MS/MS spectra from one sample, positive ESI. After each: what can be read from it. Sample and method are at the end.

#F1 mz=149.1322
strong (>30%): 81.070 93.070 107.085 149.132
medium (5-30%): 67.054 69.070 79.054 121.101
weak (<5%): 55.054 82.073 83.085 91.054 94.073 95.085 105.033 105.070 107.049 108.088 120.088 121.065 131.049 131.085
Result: Ion formula C11H17+; adduct and structure open. It comes off at 4.6 min.
Peak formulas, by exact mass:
55.054 C4H7+ (C7H10 lost)
67.054 C5H7+ (C6H10 lost)
69.070 C5H9+ (C6H8 lost)
79.054 C6H7+ (C5H10 lost)
81.070 C6H9+ (C5H8 lost)
83.085 C6H11+ (C5H6 lost)
91.054 C7H7+ (C4H10 lost)
93.070 C7H9+ (C4H8 lost)
95.085 C7H11+ (C4H6 lost)
105.070 C8H9+ (C3H8 lost)
107.085 C8H11+ (C3H6 lost)
149.132 precursor

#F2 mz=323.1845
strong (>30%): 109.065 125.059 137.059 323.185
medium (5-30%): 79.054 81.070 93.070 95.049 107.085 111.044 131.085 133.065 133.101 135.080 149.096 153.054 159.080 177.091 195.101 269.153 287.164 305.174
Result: Ion formula C18H27O5+; adduct and structure open. It comes off at 4.7 min.
Peak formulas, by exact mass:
79.054 C6H7+
81.070 C6H9+
93.070 C7H9+
95.049 C6H7O+
107.085 C8H11+
109.065 C7H9O+
111.044 C6H7O2+
125.059 C7H9O2+
131.085 C10H11+
133.065 C9H9O+
135.080 C9H11O+
137.059 C8H9O2+
149.096 C10H13O+
153.054 C8H9O3+
159.080 C11H11O+
177.091 C11H13O2+
195.101 C11H15O3+
269.153 C18H21O2+ (3 H2O lost)
287.164 C18H23O3+ (2 H2O lost)
305.174 C18H25O4+ (H2O lost)
323.185 precursor

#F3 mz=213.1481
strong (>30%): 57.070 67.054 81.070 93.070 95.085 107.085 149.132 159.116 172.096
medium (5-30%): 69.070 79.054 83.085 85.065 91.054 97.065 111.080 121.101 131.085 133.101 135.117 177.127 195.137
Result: Ion formula C12H21O3+; adduct and structure open. It comes off at 4.7 min.
Peak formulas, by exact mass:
57.070 C4H9+
67.054 C5H7+
69.070 C5H9+
79.054 C6H7+
81.070 C6H9+
83.085 C6H11+
85.065 C5H9O+
91.054 C7H7+
93.070 C7H9+
95.085 C7H11+
97.065 C6H9O+
107.085 C8H11+
111.080 C7H11O+
131.085 C10H11+ (C2H10O3 lost)
135.117 C10H15+ (C2H6O3 lost)
149.132 C11H17+ (CH2O2 + H2O lost)
159.116 C12H15+ (3 H2O lost)
177.127 C12H17O+ (2 H2O lost)
195.137 C12H19O2+ (H2O lost)

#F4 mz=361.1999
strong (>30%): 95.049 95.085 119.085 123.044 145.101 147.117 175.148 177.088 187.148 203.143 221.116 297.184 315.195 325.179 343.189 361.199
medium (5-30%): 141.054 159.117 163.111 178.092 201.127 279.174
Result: Ion formula C21H29O5+; adduct and structure open. Likely class: Prenol lipids. It comes off at 4.6 min.
Peak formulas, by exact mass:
95.049 C6H7O+
95.085 C7H11+
119.085 C9H11+
123.044 C7H7O2+
141.054 C7H9O3+
145.101 C11H13+
147.117 C11H15+
159.117 C12H15+
163.111 C11H15O+
175.148 C13H19+
187.148 C14H19+
201.127 C14H17O+
203.143 C14H19O+
221.116 C13H17O3+
279.174 C20H23O+ (CH6O4 lost)
297.184 C20H25O2+ (CH2O2 + H2O lost)
315.195 C20H27O3+ (CH2O2 lost)
325.179 C21H25O3+ (2 H2O lost)
343.189 C21H27O4+ (H2O lost)
361.199 precursor

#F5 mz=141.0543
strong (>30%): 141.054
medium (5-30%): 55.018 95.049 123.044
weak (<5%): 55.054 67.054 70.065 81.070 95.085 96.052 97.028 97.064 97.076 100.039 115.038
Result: Ion formula C7H9O3+; adduct and structure open. It comes off at 4.7 min.
Peak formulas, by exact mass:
55.018 C3H3O+ (C4H6O2 lost)
67.054 C5H7+ (C2H2O3 lost)
95.049 C6H7O+ (CH2O2 lost)
115.038 C5H7O3+ (C2H2 lost)
123.044 C7H7O2+ (H2O lost)
141.054 precursor

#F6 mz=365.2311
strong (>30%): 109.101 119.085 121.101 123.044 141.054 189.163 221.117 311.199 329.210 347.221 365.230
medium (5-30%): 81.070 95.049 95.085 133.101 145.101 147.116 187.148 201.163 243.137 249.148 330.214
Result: Ion formula C21H33O5+; adduct and structure open. It comes off at 4.6 min.
Peak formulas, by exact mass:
81.070 C6H9+
95.049 C6H7O+
95.085 C7H11+
109.101 C8H13+
119.085 C9H11+
123.044 C7H7O2+
141.054 C7H9O3+
145.101 C11H13+
147.116 C11H15+
187.148 C14H19+
189.163 C14H21+
201.163 C15H21+
221.117 C13H17O3+
249.148 C15H21O3+
311.199 C21H27O2+ (3 H2O lost)
329.210 C21H29O3+ (2 H2O lost)
347.221 C21H31O4+ (H2O lost)
365.230 precursor

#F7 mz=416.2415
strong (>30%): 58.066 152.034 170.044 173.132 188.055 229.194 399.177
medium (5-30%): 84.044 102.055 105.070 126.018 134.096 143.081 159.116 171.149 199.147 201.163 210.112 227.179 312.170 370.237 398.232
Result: Ion C24H34NO5+, likely [M+H]+ of C24H33NO5; structure open. It comes off at 4.7 min.
Peak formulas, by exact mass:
84.044 C4H6NO+
102.055 C4H8NO2+
105.070 C8H9+
126.018 C5H4NO3+
134.096 C9H12N+
152.034 C7H6NO3+
159.116 C12H15+
170.044 C7H8NO4+
173.132 C13H17+
188.055 C7H10NO5+
199.147 C15H19+
201.163 C15H21+
210.112 C11H16NO3+
227.179 C17H23+
229.194 C17H25+
370.237 C23H32NO3+ (CH2O2 lost)
398.232 C24H32NO4+ (H2O lost)

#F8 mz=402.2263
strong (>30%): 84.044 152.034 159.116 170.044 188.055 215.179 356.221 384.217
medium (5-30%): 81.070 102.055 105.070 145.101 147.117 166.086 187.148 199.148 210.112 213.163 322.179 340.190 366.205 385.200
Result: Ion formula C23H32NO5+; adduct and structure open. It comes off at 4.7 min.
Peak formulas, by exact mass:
81.070 C6H9+
84.044 C4H6NO+
102.055 C4H8NO2+
105.070 C8H9+
145.101 C11H13+
147.117 C11H15+
152.034 C7H6NO3+
159.116 C12H15+
166.086 C9H12NO2+
170.044 C7H8NO4+
187.148 C14H19+
188.055 C7H10NO5+
199.148 C15H19+
210.112 C11H16NO3+
213.163 C16H21+
215.179 C16H23+
322.179 C21H24NO2+ (C2H8O3 lost)
340.190 C21H26NO3+ (C2H6O2 lost)
356.221 C22H30NO3+ (CH2O2 lost)
366.205 C23H28NO3+ (2 H2O lost)
384.217 C23H30NO4+ (H2O lost)
385.200 C23H29O5+ (NH3 lost)

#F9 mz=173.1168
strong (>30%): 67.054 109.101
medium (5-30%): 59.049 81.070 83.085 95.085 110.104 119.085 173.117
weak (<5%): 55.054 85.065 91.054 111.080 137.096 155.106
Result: Ion formula C9H17O3+; adduct and structure open. It comes off at 4.6 min.
Peak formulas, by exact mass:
59.049 C3H7O+
67.054 C5H7+
81.070 C6H9+ (C3H8O3 lost)
83.085 C6H11+ (C3H6O3 lost)
95.085 C7H11+ (C2H6O3 lost)
109.101 C8H13+ (CH2O2 + H2O lost)
119.085 C9H11+ (3 H2O lost)
155.106 C9H15O2+ (H2O lost)
173.117 precursor

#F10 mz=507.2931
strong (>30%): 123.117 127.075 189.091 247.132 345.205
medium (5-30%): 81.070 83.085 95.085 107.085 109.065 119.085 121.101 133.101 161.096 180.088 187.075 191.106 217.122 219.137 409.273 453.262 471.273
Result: Ion formula C28H43O8+; adduct and structure open. It comes off at 4.7 min.
Peak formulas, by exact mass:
81.070 C6H9+
83.085 C6H11+
95.085 C7H11+
107.085 C8H11+
109.065 C7H9O+
119.085 C9H11+
123.117 C9H15+
127.075 C7H11O2+
161.096 C11H13O+
187.075 C12H11O2+
189.091 C12H13O2+
191.106 C12H15O2+
217.122 C14H17O2+
219.137 C14H19O2+
247.132 C15H19O3+
345.205 C21H29O4+
409.273 C27H37O3+ (CH6O5 lost)
453.262 C28H37O5+ (3 H2O lost)
471.273 C28H39O6+ (2 H2O lost)

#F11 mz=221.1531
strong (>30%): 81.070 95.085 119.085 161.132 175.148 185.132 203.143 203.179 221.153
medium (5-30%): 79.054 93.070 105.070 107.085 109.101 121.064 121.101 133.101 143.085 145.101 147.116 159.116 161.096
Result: Level 3: related to the [M+H-H2O]+ ion of Walleminone, C=C1CC(O)C(O)C(C)C(=O)CC2C1CC2(C)C, with -CH2 (-14.0157 Da). Ion formula C14H21O2+. The scaffold is a hypothesis. It comes off at 4.7 min.
Peak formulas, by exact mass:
79.054 C6H7+
81.070 C6H9+
93.070 C7H9+
95.085 C7H11+
105.070 C8H9+
107.085 C8H11+
109.101 C8H13+
119.085 C9H11+
121.064 C8H9O+
143.085 C11H11+ (C3H10O2 lost)
145.101 C11H13+ (C3H8O2 lost)
147.116 C11H15+ (C3H6O2 lost)
159.116 C12H15+ (C2H6O2 lost)
161.096 C11H13O+ (C3H8O lost)
161.132 C12H17+ (C2H4O2 lost)
175.148 C13H19+ (CH2O2 lost)
185.132 C14H17+ (2 H2O lost)
203.143 C14H19O+ (H2O lost)
221.153 precursor

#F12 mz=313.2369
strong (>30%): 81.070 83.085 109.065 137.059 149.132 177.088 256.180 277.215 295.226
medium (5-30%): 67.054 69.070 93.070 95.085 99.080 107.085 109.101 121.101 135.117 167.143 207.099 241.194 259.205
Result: Ion formula C18H33O4+; adduct and structure open. It comes off at 4.6 min.
Peak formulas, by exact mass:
67.054 C5H7+
69.070 C5H9+
81.070 C6H9+
83.085 C6H11+
93.070 C7H9+
95.085 C7H11+
99.080 C6H11O+
107.085 C8H11+
109.065 C7H9O+
109.101 C8H13+
135.117 C10H15+
137.059 C8H9O2+
149.132 C11H17+
167.143 C11H19O+
241.194 C18H25+ (H8O4 lost)
259.205 C18H27O+ (3 H2O lost)
277.215 C18H29O2+ (2 H2O lost)
295.226 C18H31O3+ (H2O lost)

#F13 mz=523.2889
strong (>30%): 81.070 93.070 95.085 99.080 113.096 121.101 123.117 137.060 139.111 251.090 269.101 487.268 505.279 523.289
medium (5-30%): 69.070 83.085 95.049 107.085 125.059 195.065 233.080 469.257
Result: Ion formula C28H43O9+; adduct and structure open. It comes off at 4.7 min.
Peak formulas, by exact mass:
69.070 C5H9+
81.070 C6H9+
83.085 C6H11+
93.070 C7H9+
95.049 C6H7O+
95.085 C7H11+
99.080 C6H11O+
107.085 C8H11+
113.096 C7H13O+
123.117 C9H15+
125.059 C7H9O2+
137.060 C8H9O2+
139.111 C9H15O+
195.065 C10H11O4+
233.080 C13H13O4+
251.090 C13H15O5+
269.101 C13H17O6+
469.257 C28H37O6+ (3 H2O lost)
487.268 C28H39O7+ (2 H2O lost)
505.279 C28H41O8+ (H2O lost)
523.289 precursor

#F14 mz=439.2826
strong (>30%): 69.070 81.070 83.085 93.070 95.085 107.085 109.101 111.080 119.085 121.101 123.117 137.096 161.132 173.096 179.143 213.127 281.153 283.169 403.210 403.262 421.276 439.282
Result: Ion formula C28H39O4+; adduct and structure open. It comes off at 4.7 min.
Peak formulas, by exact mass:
69.070 C5H9+
81.070 C6H9+
83.085 C6H11+
93.070 C7H9+
95.085 C7H11+
107.085 C8H11+
109.101 C8H13+
111.080 C7H11O+
119.085 C9H11+
123.117 C9H15+
137.096 C9H13O+
161.132 C12H17+
173.096 C12H13O+
179.143 C12H19O+
213.127 C15H17O+
281.153 C19H21O2+
283.169 C19H23O2+
403.262 C28H35O2+ (2 H2O lost)
439.282 precursor

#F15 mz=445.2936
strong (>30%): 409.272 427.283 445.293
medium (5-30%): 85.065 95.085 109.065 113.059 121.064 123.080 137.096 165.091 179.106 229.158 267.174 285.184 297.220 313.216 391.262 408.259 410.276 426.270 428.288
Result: Ion formula C27H41O5+; adduct and structure open. It comes off at 4.6 min.
Peak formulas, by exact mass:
85.065 C5H9O+
95.085 C7H11+
109.065 C7H9O+
113.059 C6H9O2+
121.064 C8H9O+
123.080 C8H11O+
137.096 C9H13O+
165.091 C10H13O2+
179.106 C11H15O2+
229.158 C16H21O+
267.174 C19H23O+
285.184 C19H25O2+
297.220 C21H29O+
313.216 C21H29O2+
391.262 C27H35O2+ (3 H2O lost)
409.272 C27H37O3+ (2 H2O lost)
427.283 C27H39O4+ (H2O lost)
445.293 precursor

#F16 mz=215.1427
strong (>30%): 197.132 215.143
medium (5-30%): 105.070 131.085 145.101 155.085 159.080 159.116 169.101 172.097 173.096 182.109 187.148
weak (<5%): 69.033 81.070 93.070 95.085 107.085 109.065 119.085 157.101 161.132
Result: Ion formula C15H19O+; adduct and structure open. Likely class: Prenol lipids. It comes off at 4.6 min.
Peak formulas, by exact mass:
69.033 C4H5O+
81.070 C6H9+
93.070 C7H9+
95.085 C7H11+
105.070 C8H9+
107.085 C8H11+
109.065 C7H9O+
119.085 C9H11+ (C6H8O lost)
131.085 C10H11+ (C5H8O lost)
145.101 C11H13+ (C4H6O lost)
155.085 C12H11+ (C3H8O lost)
157.101 C12H13+ (C3H6O lost)
159.080 C11H11O+ (C4H8 lost)
159.116 C12H15+ (C3H4O lost)
161.132 C12H17+ (C3H2O lost)
169.101 C13H13+ (C2H6O lost)
173.096 C12H13O+ (C3H6 lost)
182.109 C14H14+•
187.148 C14H19+ (CO lost)
197.132 C15H17+ (H2O lost)
215.143 precursor

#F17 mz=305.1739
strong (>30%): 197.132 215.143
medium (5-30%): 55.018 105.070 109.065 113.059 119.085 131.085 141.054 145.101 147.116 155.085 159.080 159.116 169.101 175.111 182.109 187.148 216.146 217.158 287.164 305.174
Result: Ion formula C18H25O4+; adduct and structure open. It comes off at 4.6 min.
Peak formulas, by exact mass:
55.018 C3H3O+
105.070 C8H9+
109.065 C7H9O+
113.059 C6H9O2+
119.085 C9H11+
131.085 C10H11+
141.054 C7H9O3+
145.101 C11H13+
147.116 C11H15+
155.085 C12H11+
159.080 C11H11O+
159.116 C12H15+
169.101 C13H13+
175.111 C12H15O+
187.148 C14H19+
197.132 C15H17+
215.143 C15H19O+ (C3H6O3 lost)
217.158 C15H21O+ (C3H4O3 lost)
287.164 C18H23O3+ (H2O lost)
305.174 precursor

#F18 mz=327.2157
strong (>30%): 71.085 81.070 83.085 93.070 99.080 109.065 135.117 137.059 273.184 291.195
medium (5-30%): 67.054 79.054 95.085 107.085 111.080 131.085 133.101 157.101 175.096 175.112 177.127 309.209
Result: Ion C18H31O5+, likely [M+H]+ of C18H30O5; structure open. It comes off at 4.6 min.
Peak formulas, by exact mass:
67.054 C5H7+
71.085 C5H11+
79.054 C6H7+
81.070 C6H9+
83.085 C6H11+
93.070 C7H9+
95.085 C7H11+
99.080 C6H11O+
107.085 C8H11+
109.065 C7H9O+
111.080 C7H11O+
131.085 C10H11+
135.117 C10H15+
137.059 C8H9O2+
157.101 C12H13+
175.096 C8H15O4+
175.112 C12H15O+
177.127 C12H17O+
273.184 C18H25O2+ (3 H2O lost)
291.195 C18H27O3+ (2 H2O lost)

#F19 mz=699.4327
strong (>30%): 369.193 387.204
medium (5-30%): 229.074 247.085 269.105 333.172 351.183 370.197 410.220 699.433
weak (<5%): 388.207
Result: No annotation. It comes off at 4.6 min.

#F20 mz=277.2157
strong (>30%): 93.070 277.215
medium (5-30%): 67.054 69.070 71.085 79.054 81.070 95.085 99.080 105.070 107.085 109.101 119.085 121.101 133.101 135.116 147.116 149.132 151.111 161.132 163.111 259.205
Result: Ion formula C18H29O2+; adduct and structure open. It comes off at 4.6 min.
Peak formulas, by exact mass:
67.054 C5H7+
69.070 C5H9+
71.085 C5H11+
79.054 C6H7+
81.070 C6H9+
93.070 C7H9+
95.085 C7H11+
99.080 C6H11O+
105.070 C8H9+
107.085 C8H11+
109.101 C8H13+
119.085 C9H11+
135.116 C10H15+
147.116 C11H15+
149.132 C11H17+
151.111 C10H15O+
161.132 C12H17+
163.111 C11H15O+
259.205 C18H27O+ (H2O lost)
277.215 precursor

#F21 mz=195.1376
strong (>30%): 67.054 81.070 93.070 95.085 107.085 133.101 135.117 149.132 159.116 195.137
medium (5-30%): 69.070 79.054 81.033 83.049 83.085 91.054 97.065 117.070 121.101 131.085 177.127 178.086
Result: Ion formula C12H19O2+; adduct and structure open. It comes off at 4.6 min.
Peak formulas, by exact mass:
67.054 C5H7+
69.070 C5H9+
79.054 C6H7+
81.033 C5H5O+
81.070 C6H9+
83.049 C5H7O+
83.085 C6H11+
91.054 C7H7+
93.070 C7H9+
95.085 C7H11+
97.065 C6H9O+ (C6H10O lost)
107.085 C8H11+ (C4H8O2 lost)
117.070 C9H9+ (C3H10O2 lost)
131.085 C10H11+ (C2H8O2 lost)
135.117 C10H15+ (C2H4O2 lost)
149.132 C11H17+ (CH2O2 lost)
159.116 C12H15+ (2 H2O lost)
177.127 C12H17O+ (H2O lost)
195.137 precursor

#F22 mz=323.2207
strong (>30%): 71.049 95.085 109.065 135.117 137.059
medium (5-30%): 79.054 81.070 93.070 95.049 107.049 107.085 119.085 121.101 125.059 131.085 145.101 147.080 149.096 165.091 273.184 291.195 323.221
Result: Ion formula C19H31O4+; adduct and structure open. It comes off at 4.7 min.
Peak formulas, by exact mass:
71.049 C4H7O+
79.054 C6H7+
81.070 C6H9+
93.070 C7H9+
95.049 C6H7O+
95.085 C7H11+
107.049 C7H7O+
107.085 C8H11+
109.065 C7H9O+
119.085 C9H11+
125.059 C7H9O2+
131.085 C10H11+
135.117 C10H15+
137.059 C8H9O2+
145.101 C11H13+
147.080 C10H11O+
149.096 C10H13O+
165.091 C10H13O2+
273.184 C18H25O2+ (CH6O2 lost)
291.195 C18H27O3+ (CH4O lost)
323.221 precursor

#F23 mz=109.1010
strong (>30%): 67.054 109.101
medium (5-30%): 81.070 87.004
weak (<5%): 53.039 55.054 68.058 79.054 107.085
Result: Ion formula C8H13+; adduct and structure open. It comes off at 4.6 min.
Peak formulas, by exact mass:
53.039 C4H5+ (C4H8 lost)
55.054 C4H7+ (C4H6 lost)
67.054 C5H7+ (C3H6 lost)
79.054 C6H7+ (C2H6 lost)
81.070 C6H9+ (C2H4 lost)
109.101 precursor

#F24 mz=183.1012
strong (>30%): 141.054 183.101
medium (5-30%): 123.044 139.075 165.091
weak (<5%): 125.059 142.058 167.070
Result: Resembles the [M+H]+ spectrum of 2-Methyl-5-(prop-1-en-2-yl)cyclohex-3-enone (C=C(C)C1C=CC(C)C(=O)C1, m/z 151.1117); the precursor differs by +O2. Formula C10H14O3, [M+H]+. Reads as two more oxygens. The scaffold is a hypothesis. It comes off at 4.7 min.
Peak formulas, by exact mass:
123.044 C7H7O2+ (C3H8O lost)
125.059 C7H9O2+ (C3H6O lost)
139.075 C8H11O2+ (C2H4O lost)
141.054 C7H9O3+ (C3H6 lost)
165.091 C10H13O2+ (H2O lost)
183.101 precursor

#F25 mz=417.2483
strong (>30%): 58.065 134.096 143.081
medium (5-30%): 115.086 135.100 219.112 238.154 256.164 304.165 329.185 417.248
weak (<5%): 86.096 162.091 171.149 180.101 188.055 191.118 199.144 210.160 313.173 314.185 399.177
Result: Ion C22H33N4O4+, likely [M+H]+ of C22H32N4O4; structure open. Likely class: Carboxylic acids and derivatives. It comes off at 4.6 min.
Ranked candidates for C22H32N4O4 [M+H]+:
0.14 CC(C)CC1N=C(O)C(C)N(C)C(=O)CN=C(O)C(Cc2ccccc2)N(C)C1=O
0.03 CC(C)CC1NC(=O)C(Cc2ccccc2)N(C)C(=O)CNC(=O)C(C)N(C)C1=O (in silico)
0.83 other
Peak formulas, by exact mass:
58.065 C3H8N+
115.086 C5H11N2O+
134.096 C9H12N+
143.081 C6H11N2O2+
162.091 C10H12NO+
171.149 C9H19N2O+
199.144 C10H19N2O2+
210.160 C11H20N3O+
219.112 C12H15N2O2+
238.154 C12H20N3O2+
256.164 C12H22N3O3+
304.165 C16H22N3O3+
314.185 C18H24N3O2+
329.185 C19H25N2O3+ (C3H8N2O lost)
417.248 precursor

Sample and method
Source: Alternaria
MS platform: Q Exactive
Material: fungal culture extract
Extract: ethyl acetate
Time: 3 weeks
Method: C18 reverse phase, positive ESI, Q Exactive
Title: Chemical and Genetic Fungal Diversity
Repository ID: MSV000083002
